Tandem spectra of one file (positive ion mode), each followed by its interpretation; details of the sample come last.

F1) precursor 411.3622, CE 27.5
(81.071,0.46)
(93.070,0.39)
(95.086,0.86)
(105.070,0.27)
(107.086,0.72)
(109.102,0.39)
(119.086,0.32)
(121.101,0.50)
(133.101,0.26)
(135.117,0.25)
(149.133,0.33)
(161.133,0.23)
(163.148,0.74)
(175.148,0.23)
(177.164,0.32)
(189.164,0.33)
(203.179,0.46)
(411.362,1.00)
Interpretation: Ion formula C29H47O+; adduct and structure open. Likely class: Prenol lipids. (p = 1.00).
Peak formulas, by exact mass: 81.071: C6H9+; 93.070: C7H9+; 95.086: C7H11+; 105.070: C8H9+; 107.086: C8H11+; 109.102: C8H13+; 119.086: C9H11+; 121.101: C9H13+; 133.101: C10H13+; 135.117: C10H15+; 149.133: C11H17+; 161.133: C12H17+; 163.148: C12H19+; 175.148: C13H19+; 177.164: C13H21+; 189.164: C14H21+; 203.179: C15H23+; 411.362: C29H47O+ precursor

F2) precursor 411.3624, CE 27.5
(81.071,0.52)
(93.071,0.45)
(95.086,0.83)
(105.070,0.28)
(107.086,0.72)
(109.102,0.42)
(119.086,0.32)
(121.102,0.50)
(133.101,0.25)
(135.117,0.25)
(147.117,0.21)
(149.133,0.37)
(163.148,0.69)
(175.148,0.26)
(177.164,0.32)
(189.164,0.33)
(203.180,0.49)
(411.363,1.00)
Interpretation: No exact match. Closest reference: Katonic acid methyl ester, COC(=O)C1(C)CCC2(C)CCC3(C)C(=CCC4C5(C)CCC(O)C(C)(C)C5CCC43C)C2C1 ([M+H-H2O]+ 453.3727), shifted by -42.0106 (-C2H2O). That gives C29H47O+.
Peak formulas, by exact mass: 81.071: C6H9+; 93.071: C7H9+; 95.086: C7H11+; 105.070: C8H9+; 107.086: C8H11+; 109.102: C8H13+; 119.086: C9H11+; 121.102: C9H13+; 133.101: C10H13+; 135.117: C10H15+; 147.117: C11H15+; 149.133: C11H17+; 163.148: C12H19+; 175.148: C13H19+; 177.164: C13H21+; 189.164: C14H21+; 203.180: C15H23+; 411.363: C29H47O+ precursor

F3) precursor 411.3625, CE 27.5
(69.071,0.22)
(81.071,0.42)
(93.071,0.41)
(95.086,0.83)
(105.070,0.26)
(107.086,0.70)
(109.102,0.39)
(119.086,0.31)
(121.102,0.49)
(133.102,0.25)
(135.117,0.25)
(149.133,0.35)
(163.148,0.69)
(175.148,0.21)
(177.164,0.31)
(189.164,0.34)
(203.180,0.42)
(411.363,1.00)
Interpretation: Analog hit: Katonic acid methyl ester | COC(=O)C1(C)CCC2(C)CCC3(C)C(=CCC4C5(C)CCC(O)C(C)(C)C5CCC43C)C2C1 | [M+H-H2O]+ | delta -42.0106 | -C2H2O. That gives C29H47O+.
Peak formulas, by exact mass: 69.071: C5H9+; 81.071: C6H9+; 93.071: C7H9+; 95.086: C7H11+; 105.070: C8H9+; 107.086: C8H11+; 109.102: C8H13+; 119.086: C9H11+; 121.102: C9H13+; 133.102: C10H13+; 135.117: C10H15+; 149.133: C11H17+; 163.148: C12H19+; 175.148: C13H19+; 177.164: C13H21+; 189.164: C14H21+; 203.180: C15H23+; 411.363: C29H47O+ precursor

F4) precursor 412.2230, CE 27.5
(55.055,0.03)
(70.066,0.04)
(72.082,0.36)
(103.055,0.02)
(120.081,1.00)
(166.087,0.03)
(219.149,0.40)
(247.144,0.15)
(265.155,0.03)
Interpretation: Ion C23H30N3O4+, likely [M+H]+ of C23H29N3O4; structure open. (p = 1.00).
Peak formulas, by exact mass: 70.066: C4H8N+; 72.082: C4H10N+; 120.081: C8H10N+; 219.149: C13H19N2O+; 247.144: C14H19N2O2+
Structure candidates for C23H29N3O4 [M+H]+, most likely first: 0.30 Val-Phe-Phe, CC(C)C(N)C(=O)NC(Cc1ccccc1)C(=O)NC(Cc1ccccc1)C(=O)O; 0.04 Phe-Val-Phe, CC(C)C(NC(=O)C(N)Cc1ccccc1)C(=O)NC(Cc1ccccc1)C(=O)O; 0.66 other

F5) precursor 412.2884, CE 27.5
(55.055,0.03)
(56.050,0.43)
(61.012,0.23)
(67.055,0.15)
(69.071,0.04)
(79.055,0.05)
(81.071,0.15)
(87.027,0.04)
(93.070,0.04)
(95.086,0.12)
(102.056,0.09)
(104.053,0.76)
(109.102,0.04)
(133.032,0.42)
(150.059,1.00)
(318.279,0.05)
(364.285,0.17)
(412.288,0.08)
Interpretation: [M+H]+ of FA 18:2 amide of methionine, C23H41NO3S; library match, given at the level the spectrum supports. Double-bond position and branching are not determined. (N-acyl amide).
Peak formulas, by exact mass: 55.055: C4H7+; 56.050: C3H6N+; 61.012: C2H5S+; 67.055: C5H7+; 69.071: C5H9+; 79.055: C6H7+; 81.071: C6H9+; 87.027: C4H7S+; 93.070: C7H9+; 95.086: C7H11+; 102.056: C4H8NO2+; 104.053: C4H10NS+; 109.102: C8H13+; 133.032: C5H9O2S+; 150.059: C5H12NO2S+; 318.279: C21H36NO+ (C2H6O2S lost); 364.285: C22H38NO3+ (CH4S lost); 412.288: C23H42NO3S+ precursor

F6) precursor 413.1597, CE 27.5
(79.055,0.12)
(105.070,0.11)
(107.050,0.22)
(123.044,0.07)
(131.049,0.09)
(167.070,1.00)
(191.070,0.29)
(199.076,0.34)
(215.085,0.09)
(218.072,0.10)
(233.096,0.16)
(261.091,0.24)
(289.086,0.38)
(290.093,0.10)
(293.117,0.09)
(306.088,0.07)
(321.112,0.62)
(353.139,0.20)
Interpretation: Ion formula C23H25O7+; adduct and structure open. (p = 0.98).
Peak formulas, by exact mass: 79.055: C6H7+; 105.070: C8H9+; 107.050: C7H7O+; 123.044: C7H7O2+; 131.049: C9H7O+; 167.070: C9H11O3+; 191.070: C11H11O3+; 199.076: C13H11O2+; 215.085: C17H11+; 218.072: C16H10O+•; 233.096: C17H13O+; 261.091: C18H13O2+; 293.117: C19H17O3+; 321.112: C20H17O4+ (C3H8O3 lost); 353.139: C21H21O5+ (C2H4O2 lost)

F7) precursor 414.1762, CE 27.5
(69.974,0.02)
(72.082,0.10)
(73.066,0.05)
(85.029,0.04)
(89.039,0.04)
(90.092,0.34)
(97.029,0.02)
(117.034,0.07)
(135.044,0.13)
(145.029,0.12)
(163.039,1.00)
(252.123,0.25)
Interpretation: Ion formula C19H28NO9+; adduct and structure open. (p = 0.94).
Peak formulas, by exact mass: 72.082: C4H10N+; 73.066: C4H9O+; 85.029: C4H5O2+; 89.039: C7H5+; 90.092: C4H12NO+; 117.034: C8H5O+; 135.044: C8H7O2+; 145.029: C9H5O2+; 163.039: C9H7O3+; 252.123: C13H18NO4+

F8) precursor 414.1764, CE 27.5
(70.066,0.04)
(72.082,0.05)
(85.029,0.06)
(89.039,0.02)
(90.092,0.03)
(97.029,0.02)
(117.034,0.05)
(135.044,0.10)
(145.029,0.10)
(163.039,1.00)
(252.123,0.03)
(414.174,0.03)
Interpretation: Ion formula C19H28NO9+; adduct and structure open. (p = 0.94).
Peak formulas, by exact mass: 70.066: C4H8N+; 72.082: C4H10N+; 85.029: C4H5O2+; 117.034: C8H5O+; 135.044: C8H7O2+; 145.029: C9H5O2+; 163.039: C9H7O3+; 414.174: C19H28NO9+ precursor

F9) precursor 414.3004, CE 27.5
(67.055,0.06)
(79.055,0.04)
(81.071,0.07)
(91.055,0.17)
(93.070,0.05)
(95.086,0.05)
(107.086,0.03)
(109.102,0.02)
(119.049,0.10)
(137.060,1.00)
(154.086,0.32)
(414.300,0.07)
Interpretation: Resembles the [M+H]+ spectrum of FA 18:3 amide of tyramine (m/z 398.3054); the precursor differs by +O. That gives C26H39NO3 ([M+H]+). Likely change: an extra oxygen (hydroxylated or oxidized form).
Peak formulas, by exact mass: 67.055: C5H7+; 79.055: C6H7+; 81.071: C6H9+; 91.055: C7H7+; 93.070: C7H9+; 95.086: C7H11+; 107.086: C8H11+; 109.102: C8H13+; 119.049: C8H7O+; 137.060: C8H9O2+; 154.086: C8H12NO2+; 414.300: C26H40NO3+ precursor

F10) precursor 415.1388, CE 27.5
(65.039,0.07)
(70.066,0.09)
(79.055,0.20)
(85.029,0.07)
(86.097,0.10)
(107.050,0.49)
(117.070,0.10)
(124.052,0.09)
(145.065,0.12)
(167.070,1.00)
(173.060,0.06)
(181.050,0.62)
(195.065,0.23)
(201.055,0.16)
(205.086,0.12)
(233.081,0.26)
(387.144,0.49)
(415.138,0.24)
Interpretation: Ion formula C22H23O8+; adduct and structure open. (p = 0.99).
Peak formulas, by exact mass: 65.039: C5H5+; 79.055: C6H7+; 85.029: C4H5O2+; 107.050: C7H7O+; 117.070: C9H9+; 145.065: C10H9O+; 167.070: C9H11O3+; 173.060: C11H9O2+; 181.050: C9H9O4+; 195.065: C10H11O4+; 201.055: C12H9O3+; 205.086: C12H13O3+; 233.081: C13H13O4+; 387.144: C21H23O7+ (CO lost); 415.138: C22H23O8+ precursor
Structure candidates, most likely first: 0.19 COc1cc(C=C(C=O)C(C=O)=Cc2cc(OC)c(O)c(OC)c2)cc(OC)c1O as [M+H]+; 0.07 C=C(C(=O)c1cc(OC)c(O)c(OC)c1)C(CO)C(=O)c1cc(OC)c(O)c(OC)c1 as [M+H-H2O]+; 0.04 COc1cc(C2OC(=O)C3C(c4cc(OC)c(O)c(OC)c4)OCC23)cc(OC)c1O as [M+H-H2O]+ (in silico); 0.70 other

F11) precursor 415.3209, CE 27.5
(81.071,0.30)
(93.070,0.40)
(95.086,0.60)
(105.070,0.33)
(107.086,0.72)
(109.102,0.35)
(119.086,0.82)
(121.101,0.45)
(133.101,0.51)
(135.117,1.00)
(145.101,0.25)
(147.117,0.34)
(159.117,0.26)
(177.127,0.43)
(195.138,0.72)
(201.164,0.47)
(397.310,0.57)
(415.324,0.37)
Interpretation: Ion formula C27H43O3+; adduct and structure open. (p = 0.99).
Peak formulas, by exact mass: 81.071: C6H9+; 93.070: C7H9+; 95.086: C7H11+; 105.070: C8H9+; 107.086: C8H11+; 109.102: C8H13+; 119.086: C9H11+; 121.101: C9H13+; 133.101: C10H13+; 135.117: C10H15+; 145.101: C11H13+; 147.117: C11H15+; 159.117: C12H15+; 177.127: C12H17O+; 195.138: C12H19O2+; 201.164: C15H21+; 397.310: C27H41O2+ (H2O lost); 415.324: C27H43O3+ precursor

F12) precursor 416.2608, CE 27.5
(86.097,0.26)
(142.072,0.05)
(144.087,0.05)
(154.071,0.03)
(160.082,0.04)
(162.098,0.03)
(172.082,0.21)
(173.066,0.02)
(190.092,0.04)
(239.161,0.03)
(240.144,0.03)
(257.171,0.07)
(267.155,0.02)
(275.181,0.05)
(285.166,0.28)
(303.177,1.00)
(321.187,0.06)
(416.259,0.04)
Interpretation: No confident match or formula.

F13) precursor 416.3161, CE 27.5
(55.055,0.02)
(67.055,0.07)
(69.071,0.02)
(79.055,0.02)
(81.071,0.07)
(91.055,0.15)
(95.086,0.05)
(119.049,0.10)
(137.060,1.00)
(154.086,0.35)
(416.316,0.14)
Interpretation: Ion formula C26H42NO3+; adduct and structure open. Likely class: Phenols. (p = 1.00).
Peak formulas, by exact mass: 67.055: C5H7+; 81.071: C6H9+; 91.055: C7H7+; 95.086: C7H11+; 119.049: C8H7O+; 137.060: C8H9O2+; 154.086: C8H12NO2+; 416.316: C26H42NO3+ precursor

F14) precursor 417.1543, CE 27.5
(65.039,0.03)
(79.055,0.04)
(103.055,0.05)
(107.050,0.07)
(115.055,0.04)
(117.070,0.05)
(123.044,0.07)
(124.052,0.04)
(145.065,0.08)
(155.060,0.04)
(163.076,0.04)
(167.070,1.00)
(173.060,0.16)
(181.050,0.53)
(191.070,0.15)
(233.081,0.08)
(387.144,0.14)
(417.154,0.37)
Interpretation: Ion formula C22H25O8+; adduct and structure open. (p = 0.99).
Peak formulas, by exact mass: 103.055: C8H7+; 107.050: C7H7O+; 117.070: C9H9+; 123.044: C7H7O2+; 145.065: C10H9O+; 163.076: C10H11O2+; 167.070: C9H11O3+; 173.060: C11H9O2+; 181.050: C9H9O4+; 191.070: C11H11O3+; 233.081: C13H13O4+; 387.144: C21H23O7+ (CH2O lost); 417.154: C22H25O8+ precursor
Structure candidates for C22H26O9 [M+H-H2O]+, most likely first: 0.34 Ciwujiatone, COc1cc(C(=O)C2COC(c3cc(OC)c(O)c(OC)c3)C2CO)cc(OC)c1O; 0.66 other

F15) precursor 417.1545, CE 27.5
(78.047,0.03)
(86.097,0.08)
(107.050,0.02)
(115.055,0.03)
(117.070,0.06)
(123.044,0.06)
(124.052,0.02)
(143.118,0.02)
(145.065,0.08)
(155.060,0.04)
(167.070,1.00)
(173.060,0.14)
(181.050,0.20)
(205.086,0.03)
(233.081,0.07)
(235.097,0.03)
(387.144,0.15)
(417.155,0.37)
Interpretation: Ion formula C22H25O8+; adduct and structure open. Likely class: Furanoid lignans. (p = 0.99).
Peak formulas, by exact mass: 117.070: C9H9+; 123.044: C7H7O2+; 145.065: C10H9O+; 167.070: C9H11O3+; 173.060: C11H9O2+; 181.050: C9H9O4+; 233.081: C13H13O4+; 387.144: C21H23O7+ (CH2O lost); 417.155: C22H25O8+ precursor
Structure candidates for C22H26O9 [M+H-H2O]+, most likely first: 0.34 Ciwujiatone, COc1cc(C(=O)C2COC(c3cc(OC)c(O)c(OC)c3)C2CO)cc(OC)c1O; 0.66 other

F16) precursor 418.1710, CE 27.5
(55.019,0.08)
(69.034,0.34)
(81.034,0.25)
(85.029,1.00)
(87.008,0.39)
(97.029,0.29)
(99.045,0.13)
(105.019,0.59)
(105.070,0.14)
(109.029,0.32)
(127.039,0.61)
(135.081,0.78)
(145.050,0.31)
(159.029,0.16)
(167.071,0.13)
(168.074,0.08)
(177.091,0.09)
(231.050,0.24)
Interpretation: Ion formula C18H28NO10+; adduct and structure open. (p = 1.00).
Peak formulas, by exact mass: 55.019: C3H3O+; 69.034: C4H5O+; 81.034: C5H5O+; 85.029: C4H5O2+; 87.008: C3H3O3+; 97.029: C5H5O2+; 99.045: C5H7O2+; 105.019: C3H5O4+; 105.070: C8H9+; 109.029: C6H5O2+; 127.039: C6H7O3+; 135.081: C9H11O+; 145.050: C6H9O4+; 159.029: C6H7O5+; 167.071: C9H11O3+; 177.091: C11H13O2+; 231.050: C9H11O7+

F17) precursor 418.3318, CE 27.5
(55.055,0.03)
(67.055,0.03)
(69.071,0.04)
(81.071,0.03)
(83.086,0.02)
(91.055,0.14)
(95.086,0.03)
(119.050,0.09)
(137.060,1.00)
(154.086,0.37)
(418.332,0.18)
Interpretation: Ion C26H44NO3+, likely [M+H]+ of C26H43NO3; structure open. Likely class: Phenols. (p = 0.98).
Peak formulas, by exact mass: 69.071: C5H9+; 91.055: C7H7+; 119.050: C8H7O+; 137.060: C8H9O2+; 154.086: C8H12NO2+; 418.332: C26H44NO3+ precursor

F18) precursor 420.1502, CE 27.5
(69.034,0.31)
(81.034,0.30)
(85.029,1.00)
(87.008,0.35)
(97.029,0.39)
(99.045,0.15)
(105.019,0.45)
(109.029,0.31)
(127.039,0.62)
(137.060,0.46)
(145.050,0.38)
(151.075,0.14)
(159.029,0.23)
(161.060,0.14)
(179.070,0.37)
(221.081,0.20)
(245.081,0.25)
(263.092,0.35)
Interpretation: Ion C17H26NO11+, likely [M+NH4]+ of C17H22O11; structure open. (p = 0.99).
Peak formulas, by exact mass: 69.034: C4H5O+; 81.034: C5H5O+; 85.029: C4H5O2+; 87.008: C3H3O3+; 97.029: C5H5O2+; 99.045: C5H7O2+; 105.019: C3H5O4+; 109.029: C6H5O2+; 127.039: C6H7O3+; 137.060: C8H9O2+; 145.050: C6H9O4+; 151.075: C9H11O2+; 159.029: C6H7O5+; 161.060: C10H9O2+; 179.070: C10H11O3+; 221.081: C12H13O4+; 245.081: C14H13O4+; 263.092: C14H15O5+
Structure candidates for C17H22O11 [M+NH4]+, most likely first: 0.13 O=C(O)CC(=O)OCC1OC(OCCc2ccc(O)c(O)c2)C(O)C(O)C1O (in silico); 0.87 other

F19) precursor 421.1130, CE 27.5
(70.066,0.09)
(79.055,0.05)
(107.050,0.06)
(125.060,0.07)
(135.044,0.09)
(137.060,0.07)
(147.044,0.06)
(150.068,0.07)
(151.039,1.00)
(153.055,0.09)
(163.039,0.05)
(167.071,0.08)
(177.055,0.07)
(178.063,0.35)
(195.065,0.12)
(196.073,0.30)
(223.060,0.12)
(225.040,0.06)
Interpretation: Ion C20H21O10+, likely [M+H]+ of C20H20O10; structure open. (p = 0.71).
Peak formulas, by exact mass: 79.055: C6H7+; 107.050: C7H7O+; 125.060: C7H9O2+; 135.044: C8H7O2+; 137.060: C8H9O2+; 147.044: C9H7O2+; 151.039: C8H7O3+; 153.055: C8H9O3+; 163.039: C9H7O3+; 167.071: C9H11O3+; 177.055: C10H9O3+; 178.063: C10H10O3+•; 195.065: C10H11O4+; 196.073: C10H12O4+•; 223.060: C11H11O5+; 225.040: C10H9O6+

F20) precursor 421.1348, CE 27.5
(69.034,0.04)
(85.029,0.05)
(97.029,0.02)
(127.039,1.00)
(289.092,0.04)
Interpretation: C17H24O12, [M+H]+, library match (level 2). SMILES Cc1occc(=O)c1OC1OC(COC2OCC(O)(CO)C2O)C(O)C(O)C1O Stereochemistry is not determined. Class: Organic oxygen compounds / Organooxygen compounds.
Peak formulas, by exact mass: 69.034: C4H5O+; 85.029: C4H5O2+; 97.029: C5H5O2+; 127.039: C6H7O3+

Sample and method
Source given for the study: Bassia scoparia
Instrument: Q Exactive
Data set: Reference metabolome of Bassia scoparia, several tissues, redundant spectra removed
